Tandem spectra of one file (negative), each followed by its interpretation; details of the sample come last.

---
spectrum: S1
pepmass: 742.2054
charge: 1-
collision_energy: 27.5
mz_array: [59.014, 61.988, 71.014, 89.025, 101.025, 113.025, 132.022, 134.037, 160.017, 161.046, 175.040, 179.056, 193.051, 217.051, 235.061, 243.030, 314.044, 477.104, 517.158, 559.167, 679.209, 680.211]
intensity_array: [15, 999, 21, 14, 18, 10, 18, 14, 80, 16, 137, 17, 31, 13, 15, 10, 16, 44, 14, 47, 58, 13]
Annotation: Level 4: C28H40NO22-.
Peaks: 175.040 = C10H7O3-; 559.167 = C24H31O15- (C4H9NO7 lost)

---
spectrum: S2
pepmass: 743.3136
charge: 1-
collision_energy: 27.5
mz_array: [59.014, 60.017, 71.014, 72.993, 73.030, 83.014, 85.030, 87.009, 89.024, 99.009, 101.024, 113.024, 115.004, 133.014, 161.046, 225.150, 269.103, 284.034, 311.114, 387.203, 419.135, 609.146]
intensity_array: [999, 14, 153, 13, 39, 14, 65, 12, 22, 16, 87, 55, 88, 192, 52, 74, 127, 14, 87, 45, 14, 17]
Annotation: Level 3: related to the [M+HCOO]- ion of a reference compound, CC12CCC(OC3OC(CO)C(O)C(OC4OC(CO)C(O)C(O)C4O)C3O)CC1=CCC1C2CCC2(C)C(=C3COC(=O)C3)CCC12O, with +O -CH2 (+1.9793 Da). 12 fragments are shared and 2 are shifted. Likely C34H50O15, observed as [M+HCOO]-. The link is tentative.
Peaks: 59.014 = C2H3O2-; 71.014 = C3H3O2-; 72.993 = C2HO3-; 73.030 = C3H5O2-; 83.014 = C4H3O2-; 85.030 = C4H5O2-; 87.009 = C3H3O3-; 89.024 = C3H5O3-; 99.009 = C4H3O3-; 101.024 = C4H5O3-; 113.024 = C5H5O3-; 115.004 = C4H3O4-; 133.014 = C4H5O5-; 161.046 = C6H9O5-

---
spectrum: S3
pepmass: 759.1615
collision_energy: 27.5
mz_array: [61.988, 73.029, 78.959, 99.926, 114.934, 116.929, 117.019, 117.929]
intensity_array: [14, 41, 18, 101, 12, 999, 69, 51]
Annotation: No annotation.

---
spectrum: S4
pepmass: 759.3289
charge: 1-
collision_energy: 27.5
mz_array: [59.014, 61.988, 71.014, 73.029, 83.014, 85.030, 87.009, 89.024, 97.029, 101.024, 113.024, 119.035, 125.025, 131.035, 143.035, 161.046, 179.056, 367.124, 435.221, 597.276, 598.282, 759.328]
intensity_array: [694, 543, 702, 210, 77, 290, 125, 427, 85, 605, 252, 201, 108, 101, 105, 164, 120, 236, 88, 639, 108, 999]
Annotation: Ion formula C32H55O20-; adduct and structure open.
Peaks: 59.014 = C2H3O2-; 71.014 = C3H3O2-; 73.029 = C3H5O2-; 83.014 = C4H3O2-; 85.030 = C4H5O2-; 87.009 = C3H3O3-; 89.024 = C3H5O3-; 97.029 = C5H5O2-; 101.024 = C4H5O3-; 113.024 = C5H5O3-; 119.035 = C4H7O4-; 125.025 = C6H5O3-; 131.035 = C5H7O4-; 143.035 = C6H7O4-; 161.046 = C6H9O5-; 179.056 = C6H11O6-; 367.124 = C14H23O11-; 597.276 = C26H45O15- (C6H10O5 lost); 759.328 = precursor

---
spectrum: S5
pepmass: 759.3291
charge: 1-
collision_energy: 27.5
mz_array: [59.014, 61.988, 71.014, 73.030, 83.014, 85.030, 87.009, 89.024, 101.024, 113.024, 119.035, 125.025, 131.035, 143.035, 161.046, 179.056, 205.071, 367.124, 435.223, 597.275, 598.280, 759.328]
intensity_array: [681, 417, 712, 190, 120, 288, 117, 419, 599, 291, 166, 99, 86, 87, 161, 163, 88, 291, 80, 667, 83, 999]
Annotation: Ion formula C32H55O20-; adduct and structure open.
Peaks: 59.014 = C2H3O2-; 71.014 = C3H3O2-; 73.030 = C3H5O2-; 83.014 = C4H3O2-; 85.030 = C4H5O2-; 87.009 = C3H3O3-; 89.024 = C3H5O3-; 101.024 = C4H5O3-; 113.024 = C5H5O3-; 119.035 = C4H7O4-; 125.025 = C6H5O3-; 131.035 = C5H7O4-; 143.035 = C6H7O4-; 161.046 = C6H9O5-; 179.056 = C6H11O6-; 205.071 = C8H13O6-; 435.223 = C20H35O10-; 759.328 = precursor

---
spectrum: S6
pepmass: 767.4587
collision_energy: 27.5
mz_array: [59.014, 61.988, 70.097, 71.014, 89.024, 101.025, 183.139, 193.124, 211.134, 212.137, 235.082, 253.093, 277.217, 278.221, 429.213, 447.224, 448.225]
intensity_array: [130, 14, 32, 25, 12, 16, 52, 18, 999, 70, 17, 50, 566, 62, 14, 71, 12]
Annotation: Not annotated.

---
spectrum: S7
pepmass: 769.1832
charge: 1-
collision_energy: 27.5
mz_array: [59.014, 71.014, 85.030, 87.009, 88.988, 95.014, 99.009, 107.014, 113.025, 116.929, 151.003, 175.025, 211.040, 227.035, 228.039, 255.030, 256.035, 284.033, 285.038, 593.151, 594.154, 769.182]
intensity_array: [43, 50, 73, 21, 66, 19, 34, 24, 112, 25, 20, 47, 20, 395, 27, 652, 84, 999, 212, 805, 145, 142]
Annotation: C33H37O21-; most likely C33H38O21 as [M-H]-. No structure assigned. Class: Flavonoids.
Peaks: 59.014 = C2H3O2-; 71.014 = C3H3O2-; 85.030 = C4H5O2-; 88.988 = C2HO4-; 113.025 = C5H5O3-; 175.025 = C6H7O6-; 227.035 = C13H7O4-; 284.033 = C15H8O6-•; 593.151 = C27H29O15- (C6H8O6 lost); 769.182 = precursor

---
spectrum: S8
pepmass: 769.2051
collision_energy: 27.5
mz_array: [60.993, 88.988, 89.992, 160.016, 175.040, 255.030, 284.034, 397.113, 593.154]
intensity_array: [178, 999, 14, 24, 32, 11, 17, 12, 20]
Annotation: Unassigned.

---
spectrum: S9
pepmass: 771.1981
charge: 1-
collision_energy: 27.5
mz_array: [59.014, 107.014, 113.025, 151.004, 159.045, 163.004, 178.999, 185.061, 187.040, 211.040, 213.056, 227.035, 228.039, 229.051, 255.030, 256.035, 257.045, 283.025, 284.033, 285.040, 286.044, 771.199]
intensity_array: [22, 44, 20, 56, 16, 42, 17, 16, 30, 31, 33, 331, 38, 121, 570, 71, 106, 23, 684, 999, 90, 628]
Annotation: C33H39O21-; most likely C33H40O21 as [M-H]-. No structure assigned. Class: Flavonoids.
Peaks: 227.035 = C13H7O4-; 229.051 = C13H9O4-; 257.045 = C14H9O5-; 284.033 = C15H8O6-•; 285.040 = C15H9O6-; 771.199 = precursor

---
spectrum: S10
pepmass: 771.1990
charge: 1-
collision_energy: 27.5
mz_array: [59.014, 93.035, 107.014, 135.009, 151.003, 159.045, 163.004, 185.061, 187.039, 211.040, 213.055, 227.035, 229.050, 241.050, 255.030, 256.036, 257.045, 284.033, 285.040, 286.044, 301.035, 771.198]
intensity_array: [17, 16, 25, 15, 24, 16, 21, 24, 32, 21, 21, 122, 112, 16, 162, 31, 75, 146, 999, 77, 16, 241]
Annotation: C33H39O21-; most likely C33H40O21 as [M-H]-. No structure assigned. Class: Flavonoids.
Peaks: 227.035 = C13H7O4-; 229.050 = C13H9O4-; 257.045 = C14H9O5-; 284.033 = C15H8O6-•; 285.040 = C15H9O6-; 771.198 = precursor

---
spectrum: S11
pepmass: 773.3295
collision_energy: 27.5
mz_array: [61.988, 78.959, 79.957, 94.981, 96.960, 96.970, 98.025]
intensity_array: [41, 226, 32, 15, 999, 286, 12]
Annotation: No annotation.

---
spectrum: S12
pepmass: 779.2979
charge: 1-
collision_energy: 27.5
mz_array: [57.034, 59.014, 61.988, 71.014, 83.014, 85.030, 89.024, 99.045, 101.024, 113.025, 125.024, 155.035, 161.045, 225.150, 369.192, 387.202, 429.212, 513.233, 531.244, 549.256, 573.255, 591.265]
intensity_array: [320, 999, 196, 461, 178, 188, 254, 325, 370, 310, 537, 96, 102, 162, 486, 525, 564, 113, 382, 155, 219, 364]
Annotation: Ion formula C34H51O20-; adduct and structure open.
Peaks: 57.034 = C3H5O-; 59.014 = C2H3O2-; 71.014 = C3H3O2-; 83.014 = C4H3O2-; 85.030 = C4H5O2-; 89.024 = C3H5O3-; 99.045 = C5H7O2-; 101.024 = C4H5O3-; 113.025 = C5H5O3-; 125.024 = C6H5O3-; 155.035 = C7H7O4-; 161.045 = C6H9O5-; 225.150 = C13H21O3-; 369.192 = C19H29O7-; 387.202 = C19H31O8-; 429.212 = C21H33O9-; 531.244 = C25H39O12-; 549.256 = C25H41O13-; 573.255 = C27H41O13-; 591.265 = C27H43O14- (C7H8O6 lost)

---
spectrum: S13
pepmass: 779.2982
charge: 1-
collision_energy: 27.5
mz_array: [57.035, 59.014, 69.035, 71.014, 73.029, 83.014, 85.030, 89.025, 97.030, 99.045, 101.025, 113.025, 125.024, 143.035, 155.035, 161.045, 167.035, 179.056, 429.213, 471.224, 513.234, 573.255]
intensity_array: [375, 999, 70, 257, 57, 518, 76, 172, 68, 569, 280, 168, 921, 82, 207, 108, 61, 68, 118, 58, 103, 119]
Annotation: C34H51O20-; most likely C34H52O20 as [M-H]-. No structure assigned.
Peaks: 57.035 = C3H5O-; 59.014 = C2H3O2-; 69.035 = C4H5O-; 71.014 = C3H3O2-; 73.029 = C3H5O2-; 83.014 = C4H3O2-; 85.030 = C4H5O2-; 89.025 = C3H5O3-; 97.030 = C5H5O2-; 99.045 = C5H7O2-; 101.025 = C4H5O3-; 113.025 = C5H5O3-; 125.024 = C6H5O3-; 143.035 = C6H7O4-; 155.035 = C7H7O4-; 161.045 = C6H9O5-; 167.035 = C8H7O4-; 179.056 = C6H11O6-; 429.213 = C21H33O9-; 471.224 = C23H35O10-; 513.234 = C25H37O11-; 573.255 = C27H41O13-

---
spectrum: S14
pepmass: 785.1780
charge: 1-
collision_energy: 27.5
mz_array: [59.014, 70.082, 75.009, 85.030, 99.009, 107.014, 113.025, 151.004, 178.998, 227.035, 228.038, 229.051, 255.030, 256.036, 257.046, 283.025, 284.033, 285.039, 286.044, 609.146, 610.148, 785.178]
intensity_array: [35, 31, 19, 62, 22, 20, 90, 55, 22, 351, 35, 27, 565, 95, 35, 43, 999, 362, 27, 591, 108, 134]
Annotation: C33H37O22-; most likely C33H38O22 as [M-H]-. No structure assigned. Class: Flavonoids.
Peaks: 85.030 = C4H5O2-; 113.025 = C5H5O3-; 227.035 = C13H7O4-; 284.033 = C15H8O6-•; 609.146 = C27H29O16- (C6H8O6 lost); 785.178 = precursor

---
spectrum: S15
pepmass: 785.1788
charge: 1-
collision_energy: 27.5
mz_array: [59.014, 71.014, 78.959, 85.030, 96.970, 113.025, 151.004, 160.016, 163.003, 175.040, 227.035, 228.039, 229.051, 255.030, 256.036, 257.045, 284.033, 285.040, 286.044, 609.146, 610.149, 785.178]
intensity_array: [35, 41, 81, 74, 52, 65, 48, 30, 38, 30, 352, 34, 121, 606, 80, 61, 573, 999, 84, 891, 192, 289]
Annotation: C33H37O22-; most likely C33H38O22 as [M-H]-. No structure assigned. Class: Flavonoids.
Peaks: 71.014 = C3H3O2-; 85.030 = C4H5O2-; 113.025 = C5H5O3-; 227.035 = C13H7O4-; 229.051 = C13H9O4-; 257.045 = C14H9O5-; 284.033 = C15H8O6-•; 285.040 = C15H9O6-; 609.146 = C27H29O16- (C6H8O6 lost); 785.178 = precursor

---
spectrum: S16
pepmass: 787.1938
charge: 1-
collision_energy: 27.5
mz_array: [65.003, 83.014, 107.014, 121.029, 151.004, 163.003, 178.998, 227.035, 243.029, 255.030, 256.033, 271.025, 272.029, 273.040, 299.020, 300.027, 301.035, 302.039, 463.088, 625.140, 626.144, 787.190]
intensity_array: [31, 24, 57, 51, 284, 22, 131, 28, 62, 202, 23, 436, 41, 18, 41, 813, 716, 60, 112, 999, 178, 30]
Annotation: [M-H]- of C33H40O22: O=c1c(OC2OC(CO)C(O)C(O)C2O)c(-c2ccc(O)c(O)c2)oc2cc(OC3OC(COC4OC(CO)C(O)C(O)C4O)C(O)C(O)C3O)cc(O)c12, or an isomer much like it. Class: Flavonoids.
Candidates for C33H40O22 [M-H]-, with the chance of each: O=c1c(OC2OC(CO)C(O)C(O)C2OC2OC(CO)C(O)C(O)C2O)c(-c2ccc(O)c(O)c2)oc2cc(OC3OC(CO)C(O)C(O)C3O)cc(O)c12: 0.20; O=c1c(OC2OC(COC3OC(CO)C(O)C(O)C3O)C(O)C(O)C2O)c(-c2ccc(O)c(O)c2)oc2cc(OC3OC(CO)C(O)C(O)C3O)cc(O)c12: 0.18; O=c1c(OC2OC(CO)C(OC3OC(CO)C(O)C(O)C3O)C(O)C2O)c(-c2ccc(O)c(O)c2)oc2cc(OC3OC(CO)C(O)C(O)C3O)cc(O)c12: 0.09; O=c1c(OC2OC(CO)C(O)C(O)C2O)c(-c2ccc(O)c(O)c2)oc2cc(OC3OC(COC4OC(CO)C(O)C(O)C4O)C(O)C(O)C3O)cc(O)c12: 0.04; O=c1c(OC2OC(CO)C(O)C(O)C2O)c(-c2ccc(O)c(O)c2)oc2cc(OC3OC(CO)C(OC4OC(CO)C(O)C(O)C4O)C(O)C3O)cc(O)c12: 0.03; something else: 0.46
Peaks: 121.029 = C7H5O2-; 243.029 = C13H7O5-; 300.027 = C15H8O7-•; 463.088 = C21H19O12-; 625.140 = C27H29O17- (C6H10O5 lost); 787.190 = precursor

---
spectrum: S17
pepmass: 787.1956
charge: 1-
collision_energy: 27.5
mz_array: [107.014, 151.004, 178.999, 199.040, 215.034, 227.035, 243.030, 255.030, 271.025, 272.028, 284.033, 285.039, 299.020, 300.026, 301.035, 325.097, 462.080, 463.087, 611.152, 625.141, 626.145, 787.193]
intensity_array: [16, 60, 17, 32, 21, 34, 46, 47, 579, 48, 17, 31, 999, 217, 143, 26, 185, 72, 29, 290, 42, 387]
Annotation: [M-H]- of C33H40O22. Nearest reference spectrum Quercetin 3-O-beta-D-glucose-7-O-beta-D-gentiobioside, OC1C(Oc2c(-c3ccc(O)c(O)c3)oc3cc(OC4OC(COC5OC(CO)C(O)C(O)C5O)C(O)C(O)C4O)cc(O)c3c2=O)OC(CO)C(O)C1O; the fit is partial, so an isomer is as likely. Belongs to Flavonoids.
Peaks: 199.040 = C12H7O3-; 227.035 = C13H7O4-; 243.030 = C13H7O5-; 301.035 = C15H9O7-; 787.193 = precursor

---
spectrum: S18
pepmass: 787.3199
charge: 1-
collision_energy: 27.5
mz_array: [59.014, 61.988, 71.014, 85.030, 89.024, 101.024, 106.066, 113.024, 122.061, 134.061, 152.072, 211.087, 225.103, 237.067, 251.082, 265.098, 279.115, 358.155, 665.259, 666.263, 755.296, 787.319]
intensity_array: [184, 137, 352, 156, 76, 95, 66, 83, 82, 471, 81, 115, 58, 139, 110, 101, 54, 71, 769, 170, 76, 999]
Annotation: Ion formula C41H47N4O12-; adduct and structure open.
Peaks: 59.014 = C2H3O2-; 71.014 = C3H3O2-; 85.030 = C4H5O2-; 89.024 = C3H5O3-; 101.024 = C4H5O3-; 106.066 = C7H8N-; 113.024 = C5H5O3-; 122.061 = C7H8NO-; 134.061 = C8H8NO-; 152.072 = C8H10NO2-; 211.087 = C13H11N2O-; 225.103 = C14H13N2O-; 237.067 = C14H9N2O2-; 251.082 = C15H11N2O2-; 265.098 = C16H13N2O2-; 279.115 = C17H15N2O2-; 665.259 = C34H39N3O11-•; 755.296 = C40H43N4O11- (CH4O lost); 787.319 = precursor

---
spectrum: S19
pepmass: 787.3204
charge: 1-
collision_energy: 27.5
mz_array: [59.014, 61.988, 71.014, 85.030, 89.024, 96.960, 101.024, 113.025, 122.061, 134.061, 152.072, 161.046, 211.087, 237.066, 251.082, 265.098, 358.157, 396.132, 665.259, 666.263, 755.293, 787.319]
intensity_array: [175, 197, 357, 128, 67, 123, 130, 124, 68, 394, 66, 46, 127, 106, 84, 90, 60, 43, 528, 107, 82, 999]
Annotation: Ion formula C41H47N4O12-; adduct and structure open.
Peaks: 59.014 = C2H3O2-; 71.014 = C3H3O2-; 85.030 = C4H5O2-; 89.024 = C3H5O3-; 101.024 = C4H5O3-; 113.025 = C5H5O3-; 122.061 = C7H8NO-; 134.061 = C8H8NO-; 152.072 = C8H10NO2-; 161.046 = C6H9O5-; 211.087 = C13H11N2O-; 237.066 = C14H9N2O2-; 265.098 = C16H13N2O2-; 358.157 = C22H20N3O2-; 665.259 = C34H39N3O11-•; 755.293 = C40H43N4O11- (CH4O lost); 787.319 = precursor

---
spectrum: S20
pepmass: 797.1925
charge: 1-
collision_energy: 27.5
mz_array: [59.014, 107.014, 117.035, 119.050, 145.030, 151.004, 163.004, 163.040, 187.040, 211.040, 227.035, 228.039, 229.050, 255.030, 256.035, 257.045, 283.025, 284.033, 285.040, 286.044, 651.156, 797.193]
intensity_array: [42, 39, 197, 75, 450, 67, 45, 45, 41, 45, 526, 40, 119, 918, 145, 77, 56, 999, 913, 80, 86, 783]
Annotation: C38H37O19-; most likely C38H38O19 as [M-H]-. No structure assigned. Class: Flavonoids.
Peaks: 59.014 = C2H3O2-; 117.035 = C8H5O-; 119.050 = C8H7O-; 145.030 = C9H5O2-; 163.040 = C9H7O3-; 187.040 = C11H7O3-; 211.040 = C13H7O3-; 227.035 = C13H7O4-; 229.050 = C13H9O4-; 257.045 = C14H9O5-; 284.033 = C15H8O6-•; 285.040 = C15H9O6-; 651.156 = C29H31O17- (C9H6O2 lost); 797.193 = precursor

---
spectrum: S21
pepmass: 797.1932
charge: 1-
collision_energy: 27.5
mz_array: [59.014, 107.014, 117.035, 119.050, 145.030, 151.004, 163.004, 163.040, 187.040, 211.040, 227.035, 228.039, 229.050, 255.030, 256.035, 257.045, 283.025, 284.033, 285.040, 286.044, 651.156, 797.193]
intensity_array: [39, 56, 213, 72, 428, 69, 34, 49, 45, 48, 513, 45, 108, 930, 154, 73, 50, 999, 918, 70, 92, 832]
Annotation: C38H37O19-; most likely C38H38O19 as [M-H]-. No structure assigned. Class: Flavonoids.
Peaks: 117.035 = C8H5O-; 119.050 = C8H7O-; 145.030 = C9H5O2-; 163.040 = C9H7O3-; 187.040 = C11H7O3-; 211.040 = C13H7O3-; 227.035 = C13H7O4-; 229.050 = C13H9O4-; 257.045 = C14H9O5-; 284.033 = C15H8O6-•; 285.040 = C15H9O6-; 651.156 = C29H31O17- (C9H6O2 lost); 797.193 = precursor

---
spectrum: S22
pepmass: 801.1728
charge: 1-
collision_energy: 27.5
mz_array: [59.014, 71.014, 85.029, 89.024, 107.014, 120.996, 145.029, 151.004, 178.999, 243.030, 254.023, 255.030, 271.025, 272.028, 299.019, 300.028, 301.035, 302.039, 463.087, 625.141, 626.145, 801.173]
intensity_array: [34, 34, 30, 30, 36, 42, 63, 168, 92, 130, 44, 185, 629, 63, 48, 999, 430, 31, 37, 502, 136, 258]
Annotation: C33H37O23-; most likely C33H38O23 as [M-H]-. No structure assigned. Class: Flavonoids.
Peaks: 145.029 = C9H5O2-; 243.030 = C13H7O5-; 300.028 = C15H8O7-•; 625.141 = C27H29O17- (C6H8O6 lost); 801.173 = precursor

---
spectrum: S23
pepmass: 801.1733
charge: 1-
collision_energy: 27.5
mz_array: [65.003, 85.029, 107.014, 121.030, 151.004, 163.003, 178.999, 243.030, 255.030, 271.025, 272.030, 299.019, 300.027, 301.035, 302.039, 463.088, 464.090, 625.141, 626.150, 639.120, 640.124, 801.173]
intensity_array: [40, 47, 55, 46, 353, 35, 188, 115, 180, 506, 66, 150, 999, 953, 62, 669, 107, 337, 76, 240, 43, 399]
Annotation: C33H37O23-; most likely C33H38O23 as [M-H]-. No structure assigned. Class: Flavonoids.
Peaks: 65.003 = C4HO-; 85.029 = C4H5O2-; 121.030 = C7H5O2-; 243.030 = C13H7O5-; 300.027 = C15H8O7-•; 301.035 = C15H9O7-; 463.088 = C21H19O12-; 625.141 = C27H29O17- (C6H8O6 lost); 639.120 = C27H27O18- (C6H10O5 lost); 801.173 = precursor

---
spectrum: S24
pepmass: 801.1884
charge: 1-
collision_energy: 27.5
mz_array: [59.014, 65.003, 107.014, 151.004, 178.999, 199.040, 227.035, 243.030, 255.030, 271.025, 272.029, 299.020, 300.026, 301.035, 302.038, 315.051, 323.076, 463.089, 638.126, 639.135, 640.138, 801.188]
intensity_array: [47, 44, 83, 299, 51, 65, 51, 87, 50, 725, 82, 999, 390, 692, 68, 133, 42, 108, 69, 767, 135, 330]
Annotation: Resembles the [M-H]- spectrum of Linocinamarin (O=c1c(OC2OC(CO)C(O)C(O)C2O)c(-c2ccc(O)cc2)oc2c(OC3OC(CO)C(O)C(O)C3O)c(O)cc(O)c12, m/z 625.1410); the precursor differs by +C10H8O3. (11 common, 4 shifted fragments) Formula C37H38O20, [M-H]-. The scaffold is a hypothesis.
Peaks: 199.040 = C12H7O3-; 227.035 = C13H7O4-; 243.030 = C13H7O5-; 301.035 = C15H9O7-; 315.051 = C16H11O7-; 463.089 = C21H19O12-; 639.135 = C31H27O15- (C6H10O5 lost); 801.188 = precursor

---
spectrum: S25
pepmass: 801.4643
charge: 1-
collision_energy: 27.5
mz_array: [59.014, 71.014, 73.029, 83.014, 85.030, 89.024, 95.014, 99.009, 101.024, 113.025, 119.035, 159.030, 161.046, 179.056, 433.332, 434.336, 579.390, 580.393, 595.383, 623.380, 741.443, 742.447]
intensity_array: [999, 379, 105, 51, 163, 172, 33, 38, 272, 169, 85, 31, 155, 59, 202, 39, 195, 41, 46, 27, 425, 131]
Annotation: Ion formula C41H69O15-; adduct and structure open. Class: Steroids and steroid derivatives.
Peaks: 59.014 = C2H3O2-; 71.014 = C3H3O2-; 73.029 = C3H5O2-; 83.014 = C4H3O2-; 85.030 = C4H5O2-; 89.024 = C3H5O3-; 101.024 = C4H5O3-; 113.025 = C5H5O3-; 119.035 = C4H7O4-; 161.046 = C6H9O5-; 179.056 = C6H11O6-; 433.332 = C27H45O4-; 579.390 = C33H55O8-; 741.443 = C39H65O13- (C2H4O2 lost)

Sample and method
Species named by the depositors: Allium macrostemon
Acquired on: Q Exactive
Title: Reference metabolome of Allium macrostemon, several tissues, redundant spectra removed
